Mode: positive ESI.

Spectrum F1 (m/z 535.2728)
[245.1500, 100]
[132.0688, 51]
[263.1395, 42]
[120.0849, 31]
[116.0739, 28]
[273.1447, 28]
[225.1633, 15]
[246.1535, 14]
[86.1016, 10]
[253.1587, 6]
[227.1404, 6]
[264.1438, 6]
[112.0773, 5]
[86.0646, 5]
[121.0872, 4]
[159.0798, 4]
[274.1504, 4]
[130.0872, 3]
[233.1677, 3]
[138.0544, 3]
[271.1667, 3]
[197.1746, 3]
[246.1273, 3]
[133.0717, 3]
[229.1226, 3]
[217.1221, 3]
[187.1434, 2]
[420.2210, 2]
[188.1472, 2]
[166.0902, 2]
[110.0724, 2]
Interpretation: The ion is C26H39N4O8+. Estimated probability 0.94. RT 222 s.
Peak formulas, by exact mass: 132.0688 = C8H8N2+•; 159.0798 = C11H11O+; 225.1633 = C17H21+; 227.1404 = C11H19N2O3+; 245.1500 = C11H21N2O4+; 253.1587 = C18H21O+; 263.1395 = C14H19N2O3+; 273.1447 = C12H21N2O5+

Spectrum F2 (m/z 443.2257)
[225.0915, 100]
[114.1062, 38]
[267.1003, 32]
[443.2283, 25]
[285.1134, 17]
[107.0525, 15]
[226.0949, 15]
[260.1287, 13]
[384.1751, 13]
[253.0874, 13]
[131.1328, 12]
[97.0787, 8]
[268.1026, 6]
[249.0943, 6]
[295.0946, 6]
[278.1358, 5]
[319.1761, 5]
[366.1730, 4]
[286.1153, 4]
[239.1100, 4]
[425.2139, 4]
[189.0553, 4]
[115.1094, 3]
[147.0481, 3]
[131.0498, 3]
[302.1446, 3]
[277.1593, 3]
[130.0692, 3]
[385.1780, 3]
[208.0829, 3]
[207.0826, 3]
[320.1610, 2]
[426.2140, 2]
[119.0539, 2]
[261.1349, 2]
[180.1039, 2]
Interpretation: Ion C23H31N4O5+, likely [M+H]+ of C23H30N4O5; structure open. Estimated probability 0.91. RT 226 s.
Peak formulas, by exact mass: 189.0553 = C11H9O3+; 225.0915 = C15H13O2+; 253.0874 = C16H13O3+; 260.1287 = C15H18NO3+; 285.1134 = C17H17O4+; 319.1761 = C16H23N4O3+; 366.1730 = C22H24NO4+ (CH7N3O lost); 443.2283 = precursor

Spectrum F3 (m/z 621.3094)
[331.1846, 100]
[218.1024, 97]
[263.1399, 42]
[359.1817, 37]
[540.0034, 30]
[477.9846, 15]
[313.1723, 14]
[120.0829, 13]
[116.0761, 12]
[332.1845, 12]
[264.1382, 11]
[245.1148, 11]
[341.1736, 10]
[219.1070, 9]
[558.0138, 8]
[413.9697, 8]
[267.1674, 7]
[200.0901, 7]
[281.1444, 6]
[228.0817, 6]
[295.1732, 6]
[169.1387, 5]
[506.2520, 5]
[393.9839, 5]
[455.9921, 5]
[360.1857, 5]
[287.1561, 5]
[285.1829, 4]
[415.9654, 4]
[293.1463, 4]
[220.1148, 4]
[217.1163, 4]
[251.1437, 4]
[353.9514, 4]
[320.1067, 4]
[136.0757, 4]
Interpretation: Ion C30H45N4O10+, likely [M+H]+ of C30H44N4O10; structure open. Estimated probability 0.91. RT 236 s.
Peak formulas, by exact mass: 218.1024 = C9H16NO5+; 245.1148 = C10H17N2O5+; 251.1437 = C18H19O+; 263.1399 = C14H19N2O3+; 264.1382 = C18H18NO+; 267.1674 = C9H23N4O5+; 281.1444 = C9H21N4O6+; 285.1829 = C14H25N2O4+; 293.1463 = C10H21N4O6+; 359.1817 = C16H27N2O7+; 506.2520 = C25H36N3O8+

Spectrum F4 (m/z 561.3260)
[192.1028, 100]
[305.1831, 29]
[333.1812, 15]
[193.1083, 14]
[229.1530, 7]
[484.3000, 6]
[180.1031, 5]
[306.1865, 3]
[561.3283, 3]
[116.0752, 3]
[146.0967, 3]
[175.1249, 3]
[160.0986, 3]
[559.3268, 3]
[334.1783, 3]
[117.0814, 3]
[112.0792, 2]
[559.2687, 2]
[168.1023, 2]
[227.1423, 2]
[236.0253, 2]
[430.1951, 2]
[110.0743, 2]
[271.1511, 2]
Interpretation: Ion C29H45N4O7+, likely [M+H]+ of C29H44N4O7; structure open. Estimated probability 0.91. RT 249 s.
Peak formulas, by exact mass: 180.1031 = C10H14NO2+; 192.1028 = C11H14NO2+; 305.1831 = C12H25N4O5+; 333.1812 = C18H25N2O4+; 484.3000 = C24H42N3O7+ (C5H3N lost); 561.3283 = precursor

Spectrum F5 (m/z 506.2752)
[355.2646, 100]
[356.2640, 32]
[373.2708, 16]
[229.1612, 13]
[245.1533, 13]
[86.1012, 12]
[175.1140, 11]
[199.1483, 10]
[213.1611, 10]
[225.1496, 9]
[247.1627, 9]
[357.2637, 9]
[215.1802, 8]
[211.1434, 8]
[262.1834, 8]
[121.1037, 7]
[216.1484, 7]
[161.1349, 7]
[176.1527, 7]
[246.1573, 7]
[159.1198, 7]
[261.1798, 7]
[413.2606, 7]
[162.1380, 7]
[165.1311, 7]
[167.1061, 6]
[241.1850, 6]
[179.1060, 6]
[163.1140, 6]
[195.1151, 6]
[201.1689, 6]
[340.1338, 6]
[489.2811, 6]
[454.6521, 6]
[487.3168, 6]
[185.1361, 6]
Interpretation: The ion is C24H44NO8S+. Estimated probability 0.99. RT 295 s.
Peak formulas, by exact mass: 159.1198 = C9H19S+; 161.1349 = C9H21S+; 167.1061 = C10H15O2+; 179.1060 = C11H15O2+; 185.1361 = C11H21S+; 199.1483 = C15H19+; 201.1689 = C12H25S+; 215.1802 = C16H23+; 225.1496 = C13H21O3+; 229.1612 = C13H25OS+; 245.1533 = C16H21O2+; 262.1834 = C13H28NO2S+; 355.2646 = C21H39O2S+; 356.2640 = C20H38NO2S+; 357.2637 = C20H37O5+

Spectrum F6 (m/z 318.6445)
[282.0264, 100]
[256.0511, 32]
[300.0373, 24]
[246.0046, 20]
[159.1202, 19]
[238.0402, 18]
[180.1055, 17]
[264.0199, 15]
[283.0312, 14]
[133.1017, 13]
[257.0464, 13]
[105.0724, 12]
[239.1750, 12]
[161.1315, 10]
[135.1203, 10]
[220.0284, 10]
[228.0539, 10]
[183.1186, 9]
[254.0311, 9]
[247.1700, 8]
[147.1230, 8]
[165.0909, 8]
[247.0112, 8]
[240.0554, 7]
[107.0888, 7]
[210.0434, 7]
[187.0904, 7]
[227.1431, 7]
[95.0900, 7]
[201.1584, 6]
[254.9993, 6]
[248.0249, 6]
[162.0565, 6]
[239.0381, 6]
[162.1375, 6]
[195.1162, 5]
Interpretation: Unassigned. RT 364 s.

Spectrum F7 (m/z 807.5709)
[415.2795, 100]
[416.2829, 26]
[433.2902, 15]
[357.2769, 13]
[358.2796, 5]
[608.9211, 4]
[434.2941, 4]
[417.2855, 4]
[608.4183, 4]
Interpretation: The ion is C48H80NaO8+. Class: Steroids and steroid derivatives. Estimated probability 1.00. RT 370 s.
Peak formulas, by exact mass: 415.2795 = C24H40NaO4+

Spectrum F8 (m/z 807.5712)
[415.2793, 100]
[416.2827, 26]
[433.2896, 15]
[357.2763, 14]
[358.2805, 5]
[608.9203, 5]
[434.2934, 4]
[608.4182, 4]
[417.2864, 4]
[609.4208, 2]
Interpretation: The ion is C48H80NaO8+. Estimated probability 1.00. RT 372 s.
Peak formulas, by exact mass: 357.2763 = C22H38NaO2+; 415.2793 = C24H40NaO4+

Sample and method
Sample origin: Mus musculus
Mass spectrometer: maXis 4G
Study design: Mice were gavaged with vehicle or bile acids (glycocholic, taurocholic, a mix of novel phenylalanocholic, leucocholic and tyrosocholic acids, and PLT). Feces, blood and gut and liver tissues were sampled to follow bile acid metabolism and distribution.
Time: time point 2
Material: feces
Treatment: vehicle
Extract: methanol-water (7:3)
Dataset: Bile acids gavage experiment
MassIVE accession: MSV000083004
